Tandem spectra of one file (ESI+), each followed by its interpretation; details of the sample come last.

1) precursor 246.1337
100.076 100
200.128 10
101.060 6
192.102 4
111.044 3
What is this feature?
Ion C11H20NO5+, likely [M+H]+ of C11H19NO5; structure open. (p = 1.00). tR 2.4 min.
Ranked candidates for C11H19NO5 [M+H]+: O=C(O)CCCCNC(=O)CCCCC(=O)O (in silico) (0.15); 6-[(3-hydroxyoxolan-3-yl)methylamino]-6-oxohexanoic acid, O=C(O)CCCCC(=O)NCC1(O)CCOC1 (0.03); something else (0.82)
Annotated peaks: m/z 100.076 C5H10NO+ (C6H10O4 lost); m/z 101.060 C5H9O2+ (C6H11NO3 lost); m/z 200.128 C10H18NO3+ (CH2O2 lost)

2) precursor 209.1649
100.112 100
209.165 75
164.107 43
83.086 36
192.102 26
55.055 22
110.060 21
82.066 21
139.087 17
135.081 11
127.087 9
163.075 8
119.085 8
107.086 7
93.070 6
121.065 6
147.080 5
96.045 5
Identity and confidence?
Composition C12H21N2O+; not identified further. (p = 1.00). tR 2.2 min.
Annotated peaks: m/z 55.055 C4H7+ (C8H14N2O lost); m/z 82.066 C5H8N+ (C7H13NO lost); m/z 83.086 C6H11+ (C6H10N2O lost); m/z 93.070 C7H9+ (C5H12N2O lost); m/z 96.045 C5H6NO+ (C7H15N lost); m/z 100.112 C6H14N+ (C6H7NO lost); m/z 107.086 C8H11+ (C4H10N2O lost); m/z 110.060 C6H8NO+ (C6H13N lost); m/z 119.085 C9H11+ (C3H10N2O lost); m/z 121.065 C8H9O+ (C4H12N2 lost); m/z 127.087 C6H11N2O+ (C6H10 lost); m/z 135.081 C9H11O+ (C3H10N2 lost); m/z 139.087 C7H11N2O+ (C5H10 lost); m/z 164.107 C10H14NO+ (C2H7N lost); m/z 209.165 precursor

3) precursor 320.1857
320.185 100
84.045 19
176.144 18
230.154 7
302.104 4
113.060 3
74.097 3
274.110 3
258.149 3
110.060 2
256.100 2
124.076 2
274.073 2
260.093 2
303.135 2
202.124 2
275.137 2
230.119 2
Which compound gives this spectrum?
Composition C18H26NO4+; not identified further. (p = 0.97). tR 2.1 min.
Annotated peaks: m/z 74.097 C4H12N+; m/z 84.045 C4H6NO+; m/z 110.060 C6H8NO+; m/z 113.060 C6H9O2+; m/z 124.076 C7H10NO+ (C11H16O3 lost); m/z 176.144 C12H18N+ (C6H8O4 lost); m/z 202.124 C13H16NO+ (C5H10O3 lost); m/z 230.154 C15H20NO+ (C3H6O3 lost); m/z 258.149 C16H20NO2+ (C2H6O2 lost); m/z 320.185 precursor

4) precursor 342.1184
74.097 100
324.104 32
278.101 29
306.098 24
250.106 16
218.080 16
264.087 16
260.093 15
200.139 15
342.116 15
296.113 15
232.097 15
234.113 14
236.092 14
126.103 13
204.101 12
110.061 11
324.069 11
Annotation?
Composition C15H20NO8+; not identified further. (p = 0.98). tR 1.9 min.
Annotated peaks: m/z 74.097 C4H12N+; m/z 110.061 C6H8NO+; m/z 232.097 C13H14NO3+ (C2H6O5 lost); m/z 234.113 C13H16NO3+ (C2H4O5 lost); m/z 236.092 C12H14NO4+ (C3H6O4 lost); m/z 260.093 C14H14NO4+ (CH6O4 lost); m/z 264.087 C13H14NO5+ (C2H6O3 lost); m/z 296.113 C14H18NO6+ (CH2O2 lost); m/z 306.098 C15H16NO6+ (2 H2O lost); m/z 342.116 precursor

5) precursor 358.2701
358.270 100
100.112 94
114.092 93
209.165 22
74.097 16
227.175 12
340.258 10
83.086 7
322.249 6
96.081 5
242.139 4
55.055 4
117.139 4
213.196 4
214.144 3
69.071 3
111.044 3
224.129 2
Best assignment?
Ion C18H36N3O4+, likely [M+H]+ of C18H35N3O4; structure open. (p = 0.94). tR 2.2 min.
Ranked candidates for C18H35N3O4 [M+H]+: 6-[6-(6-aminohexanoylamino)hexanoylamino]hexanoic acid, NCCCCCC(=O)NCCCCCC(=O)NCCCCCC(=O)O (0.48); NCCCCCCNC(=O)CCCCC(=O)NCCCCCC(=O)O (in silico) (0.06); something else (0.46)
Annotated peaks: m/z 55.055 C4H7+; m/z 74.097 C4H12N+; m/z 83.086 C6H11+; m/z 96.081 C6H10N+; m/z 100.112 C6H14N+; m/z 114.092 C6H12NO+; m/z 117.139 C6H17N2+; m/z 209.165 C12H21N2O+ (C6H15NO3 lost); m/z 227.175 C12H23N2O2+ (C6H13NO2 lost); m/z 242.139 C12H20NO4+ (C6H16N2 lost); m/z 322.249 C18H32N3O2+ (2 H2O lost); m/z 358.270 precursor

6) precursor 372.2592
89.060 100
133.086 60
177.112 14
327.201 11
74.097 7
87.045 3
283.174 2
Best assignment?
Ion C16H38NO8+, likely [M+NH4]+ of C16H34O8; structure open. Likely class: Organooxygen compounds. (p = 0.99). tR 2.5 min.
Ranked candidates for C16H34O8 [M+NH4]+: CCOCCOCCOCCOCCOCCOCCOCCO (0.30); something else (0.70)
Annotated peaks: m/z 89.060 C4H9O2+; m/z 133.086 C6H13O3+; m/z 177.112 C8H17O4+ (C8H21NO4 lost)

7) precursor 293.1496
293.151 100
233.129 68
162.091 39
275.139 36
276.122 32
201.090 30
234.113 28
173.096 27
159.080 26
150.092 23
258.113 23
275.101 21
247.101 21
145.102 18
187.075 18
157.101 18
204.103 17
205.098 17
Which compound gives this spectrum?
Composition C15H21N2O4+; not identified further. (p = 0.98). tR 2.7 min.
Ranked candidates for C15H20N2O4 [M+H]+: Bripiodionen, CC(C)C1OC(=C2C(=O)C(CC(N)=O)N=C2O)C=CC1C (0.11); Epiderstatin, CC1CC(C)C(O)=NC1=CC(=O)CC1CC(=O)N=C(O)C1 (0.11); something else (0.78)
Annotated peaks: m/z 145.102 C11H13+ (C4H8N2O4 lost); m/z 150.092 C9H12NO+ (C6H9NO3 lost); m/z 157.101 C12H13+ (C3H8N2O4 lost); m/z 159.080 C11H11O+ (C4H10N2O3 lost); m/z 162.091 C10H12NO+ (C5H9NO3 lost); m/z 173.096 C12H13O+ (C3H8N2O3 lost); m/z 187.075 C12H11O2+ (C3H10N2O2 lost); m/z 204.103 C12H14NO2+ (C3H7NO2 lost); m/z 205.098 C11H13N2O2+ (C4H8O2 lost); m/z 233.129 C13H17N2O2+ (C2H4O2 lost); m/z 234.113 C13H16NO3+ (C2H5NO lost); m/z 258.113 C15H16NO3+ (H2O + NH3 lost); m/z 275.139 C15H19N2O3+ (H2O lost); m/z 293.151 precursor

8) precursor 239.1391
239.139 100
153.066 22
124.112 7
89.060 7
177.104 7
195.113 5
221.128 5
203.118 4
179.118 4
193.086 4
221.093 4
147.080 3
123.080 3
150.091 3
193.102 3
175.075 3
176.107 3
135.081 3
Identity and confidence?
Composition C12H19N2O3+; not identified further. (p = 0.97). tR 2.1 min.
Annotated peaks: m/z 123.080 C8H11O+ (C4H8N2O2 lost); m/z 124.112 C8H14N+ (C4H5NO3 lost); m/z 135.081 C9H11O+ (C3H8N2O2 lost); m/z 147.080 C10H11O+ (C2H8N2O2 lost); m/z 150.091 C9H12NO+ (C3H7NO2 lost); m/z 153.066 C7H9N2O2+ (C5H10O lost); m/z 175.075 C11H11O2+ (CH8N2O lost); m/z 176.107 C11H14NO+ (CH5NO2 lost); m/z 179.118 C10H15N2O+ (C2H4O2 lost); m/z 193.086 C11H13O3+ (CH6N2 lost); m/z 195.113 C10H15N2O2+ (C2H4O lost); m/z 203.118 C12H15N2O+ (2 H2O lost); m/z 221.128 C12H17N2O2+ (H2O lost); m/z 239.139 precursor

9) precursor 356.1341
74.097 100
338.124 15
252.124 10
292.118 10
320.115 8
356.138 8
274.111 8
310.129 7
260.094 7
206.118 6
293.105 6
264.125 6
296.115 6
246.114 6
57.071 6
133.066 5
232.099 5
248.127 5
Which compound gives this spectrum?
Composition C16H22NO8+; not identified further. (p = 0.98). tR 2.7 min.
Annotated peaks: m/z 57.071 C4H9+; m/z 74.097 C4H12N+; m/z 133.066 C9H9O+; m/z 206.118 C12H16NO2+ (C4H6O6 lost); m/z 246.114 C14H16NO3+ (C2H6O5 lost); m/z 252.124 C13H18NO4+ (C3H4O4 lost); m/z 292.118 C15H18NO5+ (CH2O2 + H2O lost); m/z 296.115 C14H18NO6+ (C2H4O2 lost); m/z 310.129 C15H20NO6+ (CH2O2 lost); m/z 338.124 C16H20NO7+ (H2O lost); m/z 356.138 precursor

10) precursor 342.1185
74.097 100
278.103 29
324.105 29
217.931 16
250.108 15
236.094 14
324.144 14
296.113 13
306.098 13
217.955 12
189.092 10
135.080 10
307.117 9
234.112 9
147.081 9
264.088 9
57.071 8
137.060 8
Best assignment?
Composition C15H20NO8+; not identified further. (p = 0.97). tR 2.6 min.
Annotated peaks: m/z 57.071 C4H9+; m/z 74.097 C4H12N+; m/z 135.080 C9H11O+; m/z 137.060 C8H9O2+; m/z 147.081 C10H11O+ (C5H9NO7 lost); m/z 189.092 C12H13O2+ (C3H7NO6 lost); m/z 234.112 C13H16NO3+ (C2H4O5 lost); m/z 250.108 C13H16NO4+ (C2H4O4 lost); m/z 264.088 C13H14NO5+ (C2H6O3 lost); m/z 278.103 C14H16NO5+ (CH2O2 + H2O lost); m/z 296.113 C14H18NO6+ (CH2O2 lost); m/z 306.098 C15H16NO6+ (2 H2O lost)

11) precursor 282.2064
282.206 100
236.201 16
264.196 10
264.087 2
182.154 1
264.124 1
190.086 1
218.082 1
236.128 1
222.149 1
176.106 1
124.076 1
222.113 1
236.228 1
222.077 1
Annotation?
Composition C16H28NO3+; not identified further. (p = 0.99). tR 2.6 min.
Annotated peaks: m/z 182.154 C11H20NO+ (C5H8O2 lost); m/z 236.201 C15H26NO+ (CH2O2 lost); m/z 264.196 C16H26NO2+ (H2O lost); m/z 282.206 precursor

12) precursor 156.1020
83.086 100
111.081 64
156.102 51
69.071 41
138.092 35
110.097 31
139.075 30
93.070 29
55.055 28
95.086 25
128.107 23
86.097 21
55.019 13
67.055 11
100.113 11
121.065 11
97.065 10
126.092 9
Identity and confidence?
Composition C8H14NO2+; not identified further. (p = 1.00). tR 2.4 min.
Annotated peaks: m/z 55.019 C3H3O+ (C5H11NO lost); m/z 55.055 C4H7+ (C4H7NO2 lost); m/z 67.055 C5H7+ (C3H7NO2 lost); m/z 69.071 C5H9+ (C3H5NO2 lost); m/z 83.086 C6H11+ (C2H3NO2 lost); m/z 86.097 C5H12N+ (C3H2O2 lost); m/z 93.070 C7H9+ (CH5NO2 lost); m/z 95.086 C7H11+ (CH3NO2 lost); m/z 97.065 C6H9O+ (C2H5NO lost); m/z 100.113 C6H14N+ (C2O2 lost); m/z 110.097 C7H12N+ (CH2O2 lost); m/z 111.081 C7H11O+ (CH3NO lost); m/z 121.065 C8H9O+ (H2O + NH3 lost); m/z 126.092 C7H12NO+ (CH2O lost); m/z 128.107 C7H14NO+ (CO lost); m/z 138.092 C8H12NO+ (H2O lost); m/z 139.075 C8H11O2+ (NH3 lost); m/z 156.102 precursor

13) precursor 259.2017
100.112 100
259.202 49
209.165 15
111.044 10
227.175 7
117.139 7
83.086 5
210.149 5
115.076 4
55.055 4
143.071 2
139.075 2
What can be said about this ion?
Ion C13H27N2O3+, likely [M+H]+ of C13H26N2O3; structure open. Likely class: Fatty Acyls. (p = 0.99). tR 2.0 min.
Ranked candidates for C13H26N2O3 [M+H]+: methyl 6-(6-aminohexylamino)-6-oxohexanoate, COC(=O)CCCCC(=O)NCCCCCCN (0.45); 7-(6-aminohexylamino)-7-oxoheptanoic acid, NCCCCCCNC(=O)CCCCCC(=O)O (0.18); something else (0.37)
Annotated peaks: m/z 55.055 C4H7+; m/z 83.086 C6H11+ (C7H16N2O3 lost); m/z 100.112 C6H14N+ (C7H13NO3 lost); m/z 111.044 C6H7O2+ (C7H20N2O lost); m/z 115.076 C6H11O2+ (C7H16N2O lost); m/z 117.139 C6H17N2+ (C7H10O3 lost); m/z 209.165 C12H21N2O+ (CH6O2 lost); m/z 210.149 C12H20NO2+ (CH7NO lost); m/z 227.175 C12H23N2O2+ (CH4O lost); m/z 259.202 precursor

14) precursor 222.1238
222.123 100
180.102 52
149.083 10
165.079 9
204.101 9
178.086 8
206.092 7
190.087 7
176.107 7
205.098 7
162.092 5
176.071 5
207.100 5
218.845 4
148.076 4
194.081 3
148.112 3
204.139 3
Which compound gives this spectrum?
Ion C11H16N3O2+, likely [M+H]+ of C11H15N3O2; structure open. (p = 0.94). tR 2.1 min.
Ranked candidates for C11H15N3O2 [M+H]+: 7,8-dimethoxy-4,5-dihydro-1H-1,3-benzodiazepin-2-amine, COc1cc2c(cc1OC)NC(N)=NCC2 (0.43); 5-(3,4-dimethoxyphenyl)-4,5-dihydro-1H-imidazol-2-amine, COc1ccc(C2CN=C(N)N2)cc1OC (0.12); 6,7-dimethoxy-N-methyl-3,4-dihydro-1H-quinazolin-2-imine, CN=C1NCc2cc(OC)c(OC)cc2N1 (0.03); something else (0.42)
Annotated peaks: m/z 148.076 C9H10NO+ (C2H6N2O lost); m/z 148.112 C10H14N+ (CH2N2O2 lost); m/z 149.083 C9H11NO+•; m/z 162.092 C10H12NO+ (CH4N2O lost); m/z 165.079 C9H11NO2+•; m/z 176.071 C10H10NO2+ (CH6N2 lost); m/z 180.102 C10H14NO2+ (CH2N2 lost); m/z 205.098 C11H13N2O2+ (NH3 lost); m/z 206.092 C10H12N3O2+ (CH4 lost); m/z 222.123 precursor

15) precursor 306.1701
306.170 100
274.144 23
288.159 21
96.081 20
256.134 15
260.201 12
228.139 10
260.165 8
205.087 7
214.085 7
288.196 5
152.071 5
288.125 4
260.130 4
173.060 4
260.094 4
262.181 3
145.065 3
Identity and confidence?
Ion C17H24NO4+, likely [M+H]+ of C17H23NO4; structure open. (p = 0.86). tR 2.6 min.
Annotated peaks: m/z 96.081 C6H10N+; m/z 145.065 C10H9O+ (C7H15NO3 lost); m/z 152.071 C8H10NO2+ (C9H14O2 lost); m/z 173.060 C11H9O2+ (C6H15NO2 lost); m/z 205.087 C12H13O3+ (C5H11NO lost); m/z 228.139 C15H18NO+ (C2H6O3 lost); m/z 256.134 C16H18NO2+ (CH6O2 lost); m/z 260.130 C15H18NO3+ (C2H6O lost); m/z 260.165 C16H22NO2+ (CH2O2 lost); m/z 262.181 C16H24NO2+ (CO2 lost); m/z 274.144 C16H20NO3+ (CH4O lost); m/z 288.159 C17H22NO3+ (H2O lost); m/z 306.170 precursor

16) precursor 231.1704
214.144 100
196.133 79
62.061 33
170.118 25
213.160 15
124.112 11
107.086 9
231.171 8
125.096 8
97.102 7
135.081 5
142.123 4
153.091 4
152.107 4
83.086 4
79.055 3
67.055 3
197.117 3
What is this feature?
Composition C11H23N2O3+; not identified further. (p = 1.00). tR 2.3 min.
Annotated peaks: m/z 62.061 C2H8NO+ (C9H15NO2 lost); m/z 97.102 C7H13+ (C4H10N2O3 lost); m/z 107.086 C8H11+ (C3H12N2O3 lost); m/z 124.112 C8H14N+ (C3H9NO3 lost); m/z 125.096 C8H13O+ (C3H10N2O2 lost); m/z 135.081 C9H11O+ (C2H12N2O2 lost); m/z 142.123 C8H16NO+ (C3H7NO2 lost); m/z 170.118 C9H16NO2+ (C2H7NO lost); m/z 196.133 C11H18NO2+ (H2O + NH3 lost); m/z 213.160 C11H21N2O2+ (H2O lost); m/z 214.144 C11H20NO3+ (NH3 lost); m/z 231.171 precursor

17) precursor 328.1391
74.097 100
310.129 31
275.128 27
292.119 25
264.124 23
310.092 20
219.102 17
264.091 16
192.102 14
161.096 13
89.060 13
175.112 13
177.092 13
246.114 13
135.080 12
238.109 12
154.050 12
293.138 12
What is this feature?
Ion C15H22NO7+, likely [M+H]+ of C15H21NO7; structure open. (p = 0.90). tR 2.6 min.
Ranked candidates for C15H21NO7 [M+H]+: Sesbanimide A, C=C1COC(O)(C2OCOC(C3CC(=O)NC(=O)C3)C2O)C1C (0.38); Sesbanimide D, C=C(CO)C(C)C(=O)C1OCOC(C2CC(=O)NC(=O)C2)C1O (0.09); C=C1CC(C)C(O)(C2OCOC(C3CC(=O)N=C(O)C3)C2O)O1 (0.09); CC(=CC1OC(=O)C(C)C1O)C1CNC(C(=O)O)C1CC(=O)O (0.08); something else (0.36)
Annotated peaks: m/z 74.097 C4H12N+; m/z 89.060 C4H9O2+; m/z 135.080 C9H11O+ (C6H11NO6 lost); m/z 154.050 C7H8NO3+ (C8H14O4 lost); m/z 161.096 C11H13O+ (C4H9NO6 lost); m/z 175.112 C12H15O+ (C3H7NO6 lost); m/z 177.092 C11H13O2+ (C4H9NO5 lost); m/z 192.102 C11H14NO2+ (C4H8O5 lost); m/z 219.102 C13H15O3+ (C2H7NO4 lost); m/z 246.114 C14H16NO3+ (CH6O4 lost); m/z 264.124 C14H18NO4+ (CH2O2 + H2O lost); m/z 292.119 C15H18NO5+ (2 H2O lost); m/z 310.129 C15H20NO6+ (H2O lost)

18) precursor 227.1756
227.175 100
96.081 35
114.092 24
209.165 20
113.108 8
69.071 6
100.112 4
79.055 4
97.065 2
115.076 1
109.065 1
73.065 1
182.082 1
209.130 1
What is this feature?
Composition C12H23N2O2+; not identified further. (p = 0.99). tR 1.9 min.
Annotated peaks: m/z 69.071 C5H9+ (C7H14N2O2 lost); m/z 79.055 C6H7+ (C6H16N2O2 lost); m/z 96.081 C6H10N+ (C6H13NO2 lost); m/z 97.065 C6H9O+ (C6H14N2O lost); m/z 100.112 C6H14N+ (C6H9NO2 lost); m/z 113.108 C6H13N2+ (C6H10O2 lost); m/z 114.092 C6H12NO+ (C6H11NO lost); m/z 115.076 C6H11O2+ (C6H12N2 lost); m/z 209.165 C12H21N2O+ (H2O lost); m/z 227.175 precursor

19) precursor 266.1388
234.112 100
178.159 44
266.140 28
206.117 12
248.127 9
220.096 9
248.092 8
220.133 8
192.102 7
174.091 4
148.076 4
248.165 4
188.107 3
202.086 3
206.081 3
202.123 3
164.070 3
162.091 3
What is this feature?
Composition C14H20NO4+; not identified further. (p = 1.00). tR 2.2 min.
Annotated peaks: m/z 178.159 C12H20N+ (C2O4 lost); m/z 192.102 C11H14NO2+ (C3H6O2 lost); m/z 220.133 C13H18NO2+ (CH2O2 lost); m/z 234.112 C13H16NO3+ (CH4O lost); m/z 266.140 precursor

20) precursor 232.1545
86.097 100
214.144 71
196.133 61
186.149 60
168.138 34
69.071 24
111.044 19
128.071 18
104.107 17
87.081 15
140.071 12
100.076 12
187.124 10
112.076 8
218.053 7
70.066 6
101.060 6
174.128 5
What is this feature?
Composition C11H22NO4+; not identified further. (p = 1.00). tR 2.4 min.
Annotated peaks: m/z 69.071 C5H9+ (C6H13NO4 lost); m/z 70.066 C4H8N+ (C7H14O4 lost); m/z 86.097 C5H12N+ (C6H10O4 lost); m/z 87.081 C5H11O+ (C6H11NO3 lost); m/z 100.076 C5H10NO+ (C6H12O3 lost); m/z 101.060 C5H9O2+ (C6H13NO2 lost); m/z 104.107 C5H14NO+ (C6H8O3 lost); m/z 111.044 C6H7O2+ (C5H15NO2 lost); m/z 112.076 C6H10NO+ (C5H12O3 lost); m/z 128.071 C6H10NO2+ (C5H12O2 lost); m/z 168.138 C10H18NO+ (CH2O2 + H2O lost); m/z 186.149 C10H20NO2+ (CH2O2 lost); m/z 196.133 C11H18NO2+ (2 H2O lost); m/z 214.144 C11H20NO3+ (H2O lost)

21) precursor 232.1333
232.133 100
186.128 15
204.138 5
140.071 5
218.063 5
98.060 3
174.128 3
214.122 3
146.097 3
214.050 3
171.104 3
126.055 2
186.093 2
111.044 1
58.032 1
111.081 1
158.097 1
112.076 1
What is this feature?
Composition C14H18NO2+; not identified further. (p = 1.00). tR 2.0 min.
Annotated peaks: m/z 98.060 C5H8NO+ (C9H10O lost); m/z 111.044 C6H7O2+ (C8H11N lost); m/z 111.081 C7H11O+ (C7H7NO lost); m/z 112.076 C6H10NO+ (C8H8O lost); m/z 126.055 C6H8NO2+ (C8H10 lost); m/z 140.071 C7H10NO2+ (C7H8 lost); m/z 146.097 C10H12N+ (C4H6O2 lost); m/z 158.097 C11H12N+ (C3H6O2 lost); m/z 171.104 C12H13N+•; m/z 174.128 C12H16N+ (C2H2O2 lost); m/z 186.128 C13H16N+ (CH2O2 lost); m/z 204.138 C13H18NO+ (CO lost); m/z 232.133 precursor

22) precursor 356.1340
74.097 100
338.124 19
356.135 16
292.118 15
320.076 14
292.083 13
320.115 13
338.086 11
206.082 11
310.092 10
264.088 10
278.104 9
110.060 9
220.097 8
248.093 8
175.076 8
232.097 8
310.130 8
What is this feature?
Ion C16H22NO8+, likely [M+H]+ of C16H21NO8; structure open. (p = 0.84). tR 2.1 min.
Annotated peaks: m/z 74.097 C4H12N+; m/z 110.060 C6H8NO+; m/z 175.076 C11H11O2+ (C5H11NO6 lost); m/z 206.082 C11H12NO3+ (C5H10O5 lost); m/z 220.097 C12H14NO3+ (C4H8O5 lost); m/z 232.097 C13H14NO3+ (C3H8O5 lost); m/z 248.093 C13H14NO4+ (C3H8O4 lost); m/z 264.088 C13H14NO5+ (C3H8O3 lost); m/z 278.104 C14H16NO5+ (C2H6O3 lost); m/z 292.083 C14H14NO6+ (C2H8O2 lost); m/z 292.118 C15H18NO5+ (CH2O2 + H2O lost); m/z 310.130 C15H20NO6+ (CH2O2 lost); m/z 338.124 C16H20NO7+ (H2O lost); m/z 356.135 precursor

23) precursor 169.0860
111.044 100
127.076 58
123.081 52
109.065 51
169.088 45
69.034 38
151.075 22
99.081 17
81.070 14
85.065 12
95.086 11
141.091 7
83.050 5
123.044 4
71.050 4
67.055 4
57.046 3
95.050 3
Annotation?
Composition C9H13O3+; not identified further. (p = 1.00). tR 2.8 min.
Ranked candidates for C9H12O3 [M+H]+: 3-methyl-2-(3-oxobutyl)-2H-furan-5-one, CC(=O)CCC1OC(=O)C=C1C (0.18); Epoxyoxophorone, CC1(C)CC(=O)C2OC2(C)C1=O (0.04); 2-(3-oxobutyl)cyclopentane-1,3-dione, CC(=O)CCC1C(=O)CCC1=O (0.03); CC(=O)CCC1=C(C)COC1=O (in silico) (0.03); something else (0.72)
Annotated peaks: m/z 69.034 C4H5O+ (C5H8O2 lost); m/z 81.070 C6H9+ (C3H4O3 lost); m/z 83.050 C5H7O+ (C4H6O2 lost); m/z 85.065 C5H9O+ (C4H4O2 lost); m/z 95.086 C7H11+ (C2H2O3 lost); m/z 99.081 C6H11O+ (C3H2O2 lost); m/z 109.065 C7H9O+ (C2H4O2 lost); m/z 111.044 C6H7O2+ (C3H6O lost); m/z 123.044 C7H7O2+ (C2H6O lost); m/z 123.081 C8H11O+ (CH2O2 lost); m/z 127.076 C7H11O2+ (C2H2O lost); m/z 141.091 C8H13O2+ (CO lost); m/z 151.075 C9H11O2+ (H2O lost); m/z 169.088 precursor

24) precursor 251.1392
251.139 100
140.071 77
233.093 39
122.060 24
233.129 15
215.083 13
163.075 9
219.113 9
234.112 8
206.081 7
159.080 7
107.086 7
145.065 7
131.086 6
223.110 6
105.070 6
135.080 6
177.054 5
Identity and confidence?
Composition C13H19N2O3+; not identified further. (p = 0.99). tR 1.9 min.
Annotated peaks: m/z 105.070 C8H9+ (C5H10N2O3 lost); m/z 107.086 C8H11+ (C5H8N2O3 lost); m/z 122.060 C7H8NO+ (C6H11NO2 lost); m/z 131.086 C10H11+ (C3H8N2O3 lost); m/z 135.080 C9H11O+ (C4H8N2O2 lost); m/z 140.071 C7H10NO2+ (C6H9NO lost); m/z 145.065 C10H9O+ (C3H10N2O2 lost); m/z 159.080 C11H11O+ (C2H8N2O2 lost); m/z 163.075 C10H11O2+ (C3H8N2O lost); m/z 206.081 C11H12NO3+ (C2H7N lost); m/z 219.113 C12H15N2O2+ (CH4O lost); m/z 233.129 C13H17N2O2+ (H2O lost); m/z 251.139 precursor

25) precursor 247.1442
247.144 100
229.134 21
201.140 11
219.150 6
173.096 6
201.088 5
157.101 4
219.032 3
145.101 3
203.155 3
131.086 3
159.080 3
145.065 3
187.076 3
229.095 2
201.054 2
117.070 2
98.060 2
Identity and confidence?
Composition C14H19N2O2+; not identified further. (p = 0.98). tR 2.3 min.
Annotated peaks: m/z 98.060 C5H8NO+ (C9H11NO lost); m/z 117.070 C9H9+ (C5H10N2O2 lost); m/z 131.086 C10H11+ (C4H8N2O2 lost); m/z 145.065 C10H9O+ (C4H10N2O lost); m/z 145.101 C11H13+ (C3H6N2O2 lost); m/z 157.101 C12H13+ (C2H6N2O2 lost); m/z 159.080 C11H11O+ (C3H8N2O lost); m/z 173.096 C12H13O+ (C2H6N2O lost); m/z 187.076 C12H11O2+ (C2H8N2 lost); m/z 201.140 C13H17N2+ (CH2O2 lost); m/z 203.155 C13H19N2+ (CO2 lost); m/z 219.150 C13H19N2O+ (CO lost); m/z 229.134 C14H17N2O+ (H2O lost); m/z 247.144 precursor

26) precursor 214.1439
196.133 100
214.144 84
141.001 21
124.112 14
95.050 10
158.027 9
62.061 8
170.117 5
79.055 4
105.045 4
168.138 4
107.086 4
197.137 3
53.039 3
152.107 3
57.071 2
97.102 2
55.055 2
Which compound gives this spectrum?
Composition C11H20NO3+; not identified further. (p = 0.99). tR 2.3 min.
Annotated peaks: m/z 62.061 C2H8NO+ (C9H12O2 lost); m/z 79.055 C6H7+ (C5H13NO3 lost); m/z 95.050 C6H7O+ (C5H13NO2 lost); m/z 107.086 C8H11+ (C3H9NO3 lost); m/z 124.112 C8H14N+ (C3H6O3 lost); m/z 168.138 C10H18NO+ (CH2O2 lost); m/z 170.117 C9H16NO2+ (C2H4O lost); m/z 196.133 C11H18NO2+ (H2O lost); m/z 214.144 precursor

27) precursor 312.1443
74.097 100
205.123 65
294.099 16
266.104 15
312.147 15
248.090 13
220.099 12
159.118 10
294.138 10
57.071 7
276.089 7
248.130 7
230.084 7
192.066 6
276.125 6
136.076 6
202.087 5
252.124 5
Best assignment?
Composition C15H22NO6+; not identified further. (p = 0.99). tR 2.5 min.
Ranked candidates for C15H21NO6 [M+H]+: Domoic acid, CC(=CC=CC(C)C(=O)O)C1CNC(C(=O)O)C1CC(=O)O (0.09); CC(C)CC(NC(Cc1ccc(O)c(O)c1)C(=O)O)C(=O)O (0.06); O=C(O)CC(C(=O)O)N(C(=O)C1CCCCC1)C(=O)C1CC1 (in silico) (0.03); something else (0.82)
Annotated peaks: m/z 57.071 C4H9+; m/z 74.097 C4H12N+; m/z 136.076 C8H10NO+ (C7H12O5 lost); m/z 159.118 C12H15+ (C3H7NO6 lost); m/z 192.066 C10H10NO3+ (C5H12O3 lost); m/z 202.087 C12H12NO2+ (C3H10O4 lost); m/z 205.123 C13H17O2+ (C2H5NO4 lost); m/z 252.124 C13H18NO4+ (C2H4O2 lost); m/z 312.147 precursor

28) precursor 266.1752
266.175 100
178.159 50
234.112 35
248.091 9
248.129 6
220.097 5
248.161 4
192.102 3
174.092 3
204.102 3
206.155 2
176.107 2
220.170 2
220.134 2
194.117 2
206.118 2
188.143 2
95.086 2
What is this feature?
Composition C15H24NO3+; not identified further. (p = 0.99). tR 2.3 min.
Annotated peaks: m/z 176.107 C11H14NO+ (C4H10O2 lost); m/z 178.159 C12H20N+ (C3H4O3 lost); m/z 192.102 C11H14NO2+ (C4H10O lost); m/z 194.117 C11H16NO2+ (C4H8O lost); m/z 204.102 C12H14NO2+ (C3H10O lost); m/z 206.155 C13H20NO+ (C2H4O2 lost); m/z 220.134 C13H18NO2+ (C2H6O lost); m/z 220.170 C14H22NO+ (CH2O2 lost); m/z 266.175 precursor

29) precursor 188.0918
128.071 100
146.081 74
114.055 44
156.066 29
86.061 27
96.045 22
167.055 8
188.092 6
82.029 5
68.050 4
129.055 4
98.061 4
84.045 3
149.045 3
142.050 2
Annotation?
Ion C8H14NO4+, likely [M+H]+ of C8H13NO4; structure open. (p = 0.89). tR 2.1 min.
Ranked candidates for C8H13NO4 [M+H]+: methyl (2S,4R)-1-acetyl-4-hydroxypyrrolidine-2-carboxylate, COC(=O)C1CC(O)CN1C(C)=O (0.09); methyl (Z)-2-acetamido-4-methoxybut-2-enoate, COCC=C(NC(C)=O)C(=O)OC (0.06); something else (0.85)
Annotated peaks: m/z 68.050 C4H6N+ (C4H8O4 lost); m/z 82.029 C4H4NO+ (C4H10O3 lost); m/z 86.061 C4H8NO+ (C4H6O3 lost); m/z 96.045 C5H6NO+ (C3H8O3 lost); m/z 114.055 C5H8NO2+ (C3H6O2 lost); m/z 128.071 C6H10NO2+ (C2H4O2 lost); m/z 129.055 C6H9O3+ (C2H5NO lost); m/z 146.081 C6H12NO3+ (C2H2O lost); m/z 156.066 C7H10NO3+ (CH4O lost); m/z 188.092 precursor

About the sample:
Source given for the study: environmental samples
MS platform: Q Exactive HF
Preparation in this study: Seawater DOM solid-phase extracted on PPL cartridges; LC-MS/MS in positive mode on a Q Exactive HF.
Setting: incubation experiment E1
Extract: PPL solid-phase extraction
Method: LC-MS/MS positive mode, Q Exactive HF
Material: seawater dissolved organic matter
Project: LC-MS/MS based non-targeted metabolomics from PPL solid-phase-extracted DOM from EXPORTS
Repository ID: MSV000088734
